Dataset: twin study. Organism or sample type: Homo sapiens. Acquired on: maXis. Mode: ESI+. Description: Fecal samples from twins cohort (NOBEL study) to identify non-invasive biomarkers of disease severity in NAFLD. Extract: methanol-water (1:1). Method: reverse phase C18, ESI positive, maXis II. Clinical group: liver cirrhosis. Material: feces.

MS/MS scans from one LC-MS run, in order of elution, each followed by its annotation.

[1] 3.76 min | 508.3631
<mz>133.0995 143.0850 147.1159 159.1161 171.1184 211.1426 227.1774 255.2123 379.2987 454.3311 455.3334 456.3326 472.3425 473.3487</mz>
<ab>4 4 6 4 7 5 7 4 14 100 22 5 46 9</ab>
<assignment>"" "C11H11+" "C11H15+" "C12H15+" "" "" "" "" "C27H39O+" "C29H44NO3+ (loss of 3 H2O)" "" "C25H46NO6+ (loss of C4H4)" "C29H46NO4+ (loss of 2 H2O)" ""</assignment>
Annotation: Ion C29H50NO6+, likely [M+H]+ of C29H49NO6; structure open. Class: Steroids and steroid derivatives.

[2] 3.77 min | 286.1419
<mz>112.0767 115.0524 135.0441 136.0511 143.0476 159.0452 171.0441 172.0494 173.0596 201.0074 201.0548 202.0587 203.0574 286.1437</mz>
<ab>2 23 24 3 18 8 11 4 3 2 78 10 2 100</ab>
<assignment>"" "" "C8H7O2+" "" "" "" "C11H7O2+" "" "" "" "C12H9O3+ (loss of C5H11N)" "" "" "C17H20NO3+ precursor"</assignment>
Annotation: Composition C17H20NO3+; not identified further. Class: Benzodioxoles.

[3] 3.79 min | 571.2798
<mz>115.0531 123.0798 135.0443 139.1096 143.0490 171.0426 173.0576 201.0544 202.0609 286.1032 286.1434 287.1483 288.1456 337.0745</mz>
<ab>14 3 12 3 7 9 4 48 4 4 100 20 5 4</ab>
<assignment>"C9H7+" "" "C8H7O2+" "" "C10H7O+" "C11H7O2+" "" "C12H9O3+" "" "" "C17H20NO3+" "" "" ""</assignment>
Annotation: Composition C34H39N2O6+; not identified further. Class: Benzodioxoles.

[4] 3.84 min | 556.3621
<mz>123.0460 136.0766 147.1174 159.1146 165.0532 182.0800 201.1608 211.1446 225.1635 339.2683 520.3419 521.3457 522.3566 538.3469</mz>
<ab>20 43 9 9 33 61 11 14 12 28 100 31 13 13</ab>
<assignment>"" "" "" "" "C9H9O3+" "C9H12NO3+" "" "" "C17H21+" "C24H35O+" "C33H46NO4+ (loss of 2 H2O)" "" "" ""</assignment>
Annotation: [M+H]+ of C33H49NO6: Tyr-DCA, CC(CCC(=O)NC(Cc1ccc(O)cc1)C(=O)O)C1CCC2C3CCC4CC(O)CCC4(C)C3CC(O)C12C, or an isomer much like it. Class: Steroids and steroid derivatives.
Possible structures for C33H49NO6 [M+H]+ (probability): Tyr-DCA, CC(CCC(=O)NC(Cc1ccc(O)cc1)C(=O)O)C1CCC2C3CCC4CC(O)CCC4(C)C3CC(O)C12C (41%) | Tyr-CDCA, CC(CCC(=O)NC(Cc1ccc(O)cc1)C(=O)O)C1CCC2C3C(O)CC4CC(O)CCC4(C)C3CCC12C (8%) | not listed (51%)

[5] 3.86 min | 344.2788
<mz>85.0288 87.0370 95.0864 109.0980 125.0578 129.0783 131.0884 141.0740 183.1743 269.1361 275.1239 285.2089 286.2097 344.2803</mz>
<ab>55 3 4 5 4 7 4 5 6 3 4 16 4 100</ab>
<assignment>"C4H5O2+" "" "" "" "" "" "" "" "C12H23O+" "" "" "" "" "C19H38NO4+ precursor"</assignment>
Annotation: Composition C19H38NO4+; not identified further. Class: Fatty Acyls.

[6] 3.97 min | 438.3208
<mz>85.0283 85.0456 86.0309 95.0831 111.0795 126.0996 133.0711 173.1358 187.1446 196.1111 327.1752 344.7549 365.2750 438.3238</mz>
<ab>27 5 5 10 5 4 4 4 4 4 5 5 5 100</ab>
<assignment>"C4H5O2+" "" "" "" "C7H11O+" "" "" "" "" "C14H14N+" "" "" "" "C25H44NO5+ precursor"</assignment>
Annotation: Lipid: CAR 18:3;O (C25H43NO5, [M+H]+).

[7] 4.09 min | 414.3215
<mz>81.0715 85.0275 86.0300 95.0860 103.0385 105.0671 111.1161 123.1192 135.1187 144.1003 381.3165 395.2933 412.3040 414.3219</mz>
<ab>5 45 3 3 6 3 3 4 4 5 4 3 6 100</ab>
<assignment>"" "C4H5O2+" "" "C7H11+" "C4H7O3+" "" "C8H15+" "" "" "" "" "" "" "C23H44NO5+ precursor"</assignment>
Annotation: acylcarnitine; CAR 16:1;O; C23H43NO5; [M+H]+.

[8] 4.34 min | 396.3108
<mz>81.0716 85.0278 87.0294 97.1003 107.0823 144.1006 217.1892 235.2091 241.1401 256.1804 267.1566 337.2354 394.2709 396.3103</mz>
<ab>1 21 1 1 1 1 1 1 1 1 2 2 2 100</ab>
<assignment>"" "C4H5O2+" "" "C7H13+" "" "C7H14NO2+" "" "" "" "" "" "C20H33O4+ (loss of C3H9N)" "" "C23H42NO4+ precursor"</assignment>
Annotation: acylcarnitine; CAR 16:2; C23H41NO4; [M+H]+. Double-bond position and branching are not determined.

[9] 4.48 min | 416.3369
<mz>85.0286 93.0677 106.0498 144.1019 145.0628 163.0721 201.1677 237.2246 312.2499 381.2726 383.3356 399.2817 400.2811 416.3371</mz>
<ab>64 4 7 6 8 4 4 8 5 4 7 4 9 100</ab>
<assignment>"C4H5O2+" "" "C3H8NO3+" "C7H14NO2+" "" "" "" "" "" "" "" "" "" "C23H46NO5+ precursor"</assignment>
Annotation: Level 3: CAR 16:0;O | C23H45NO5 | [M+H]+.

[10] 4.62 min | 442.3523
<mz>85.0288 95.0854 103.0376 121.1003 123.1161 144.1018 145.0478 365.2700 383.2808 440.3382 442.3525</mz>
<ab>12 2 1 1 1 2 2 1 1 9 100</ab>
<assignment>"C4H5O2+" "C7H11+" "" "C9H13+" "C9H15+" "C7H14NO2+" "" "" "" "" "C25H48NO5+ precursor"</assignment>
Annotation: Lipid: CAR 18:1;O (C25H47NO5, [M+H]+). The places of the oxygens and of any double bond are not determined.

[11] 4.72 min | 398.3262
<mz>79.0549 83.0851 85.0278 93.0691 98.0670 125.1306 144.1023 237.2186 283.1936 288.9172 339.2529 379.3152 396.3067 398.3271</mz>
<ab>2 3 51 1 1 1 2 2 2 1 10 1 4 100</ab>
<assignment>"C6H7+" "C6H11+" "C4H5O2+" "" "" "" "C7H14NO2+" "" "" "" "C20H35O4+ (loss of C3H9N)" "" "" "C23H44NO4+ precursor"</assignment>
Annotation: Lipid: CAR 16:1 (C23H43NO4, [M+H]+).

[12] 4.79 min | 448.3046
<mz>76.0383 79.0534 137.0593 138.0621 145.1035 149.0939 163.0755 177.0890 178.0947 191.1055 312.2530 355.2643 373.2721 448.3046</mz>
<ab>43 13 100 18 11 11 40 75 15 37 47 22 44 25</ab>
<assignment>"C2H6NO2+" "C6H7+" "C8H9O2+" "" "" "" "C10H11O2+" "" "" "C12H15O2+" "C18H34NO3+" "" "C24H37O3+ (loss of C2H5NO2)" "C26H42NO5+ precursor"</assignment>
Annotation: Composition C26H42NO5+; not identified further.

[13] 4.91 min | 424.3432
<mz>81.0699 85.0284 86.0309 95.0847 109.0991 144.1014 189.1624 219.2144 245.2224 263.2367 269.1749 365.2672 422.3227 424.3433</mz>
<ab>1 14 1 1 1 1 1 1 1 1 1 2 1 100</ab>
<assignment>"C6H9+" "C4H5O2+" "" "C7H11+" "" "C7H14NO2+" "" "" "" "" "C15H25O4+" "C22H37O4+ (loss of C3H9N)" "" "C25H46NO4+ precursor"</assignment>
Annotation: acylcarnitine; CAR 18:2; C25H45NO4; [M+H]+.

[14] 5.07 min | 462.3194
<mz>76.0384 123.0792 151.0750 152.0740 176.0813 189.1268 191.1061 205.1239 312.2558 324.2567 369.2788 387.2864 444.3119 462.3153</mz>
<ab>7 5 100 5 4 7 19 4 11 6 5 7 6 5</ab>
<assignment>"C2H6NO2+" "C8H11O+" "C9H11O2+" "" "" "C13H17O+" "C12H15O2+" "" "" "" "C25H37O2+ (loss of C2H7NO3)" "C25H39O3+ (loss of C2H5NO2)" "C27H42NO4+ (loss of H2O)" "C27H44NO5+ precursor"</assignment>
Annotation: Composition C27H44NO5+; not identified further.

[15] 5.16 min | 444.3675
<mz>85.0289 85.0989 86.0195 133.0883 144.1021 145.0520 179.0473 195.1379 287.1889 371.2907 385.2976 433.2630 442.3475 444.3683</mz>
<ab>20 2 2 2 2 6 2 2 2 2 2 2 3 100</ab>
<assignment>"C4H5O2+" "" "" "" "C7H14NO2+" "" "" "C12H19O2+" "" "" "" "" "" "C25H50NO5+ precursor"</assignment>
Annotation: Fragments are those of a acylcarnitine. Mass fits CAR 18:0;O, C25H49NO5, as [M+H]+.

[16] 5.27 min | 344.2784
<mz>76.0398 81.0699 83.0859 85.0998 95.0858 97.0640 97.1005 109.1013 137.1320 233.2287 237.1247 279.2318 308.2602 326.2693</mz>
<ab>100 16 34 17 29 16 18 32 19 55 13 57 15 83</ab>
<assignment>"C2H6NO2+" "C6H9+" "C6H11+" "" "C7H11+" "C6H9O+" "C7H13+" "C8H13+" "C10H17+" "" "" "C18H31O2+ (loss of CH7NO2)" "" "C19H36NO3+ (loss of H2O)"</assignment>
Annotation: Composition C19H38NO4+; not identified further.

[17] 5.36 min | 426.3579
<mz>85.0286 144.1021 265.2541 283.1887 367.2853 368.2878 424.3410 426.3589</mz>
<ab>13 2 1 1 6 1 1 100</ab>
<assignment>"C4H5O2+" "C7H14NO2+" "" "C16H27O4+" "" "" "" "C25H48NO4+ precursor"</assignment>
Annotation: Level 3: CAR 18:1 | C25H47NO4 | [M+H]+. Double-bond position and branching are not determined.

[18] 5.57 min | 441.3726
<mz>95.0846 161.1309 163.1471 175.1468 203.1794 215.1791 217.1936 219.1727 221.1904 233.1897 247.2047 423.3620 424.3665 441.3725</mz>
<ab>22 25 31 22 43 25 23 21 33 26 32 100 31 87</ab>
<assignment>"C7H11+" "" "C12H19+" "C13H19+" "C15H23+" "C16H23+" "C16H25+" "C15H23O+" "C15H25O+" "C16H25O+" "C17H27O+" "C30H47O+ (loss of H2O)" "" "C30H49O2+ precursor"</assignment>
Annotation: Level 3: C30H48O2 | [M+H]+ | Soyaspongenol C or isomer | CC1(C)C=CC2(C)CCC3(C)C(=CCC4C5(C)CCC(O)C(C)(CO)C5CCC43C)C2C1. Compound class: Prenol lipids.

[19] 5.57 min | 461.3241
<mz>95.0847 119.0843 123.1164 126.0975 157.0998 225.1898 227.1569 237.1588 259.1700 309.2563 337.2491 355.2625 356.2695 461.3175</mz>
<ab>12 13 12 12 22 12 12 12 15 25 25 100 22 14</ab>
<assignment>"C7H11+" "C9H11+" "C9H15+" "" "C12H13+" "" "" "" "" "C23H33+" "" "C24H35O2+" "C24H36O2+•" ""</assignment>
Annotation: Composition C28H45O5+; not identified further.

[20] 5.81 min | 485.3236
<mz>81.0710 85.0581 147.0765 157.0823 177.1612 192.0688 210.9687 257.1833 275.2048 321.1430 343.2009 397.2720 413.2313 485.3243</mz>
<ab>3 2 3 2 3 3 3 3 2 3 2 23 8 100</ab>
<assignment>"" "" "" "C6H14NaO3+" "" "" "" "" "" "" "" "" "" "C28H46NaO5+ precursor"</assignment>
Annotation: Composition C28H46NaO5+; not identified further. This ion alone may not settle the call.
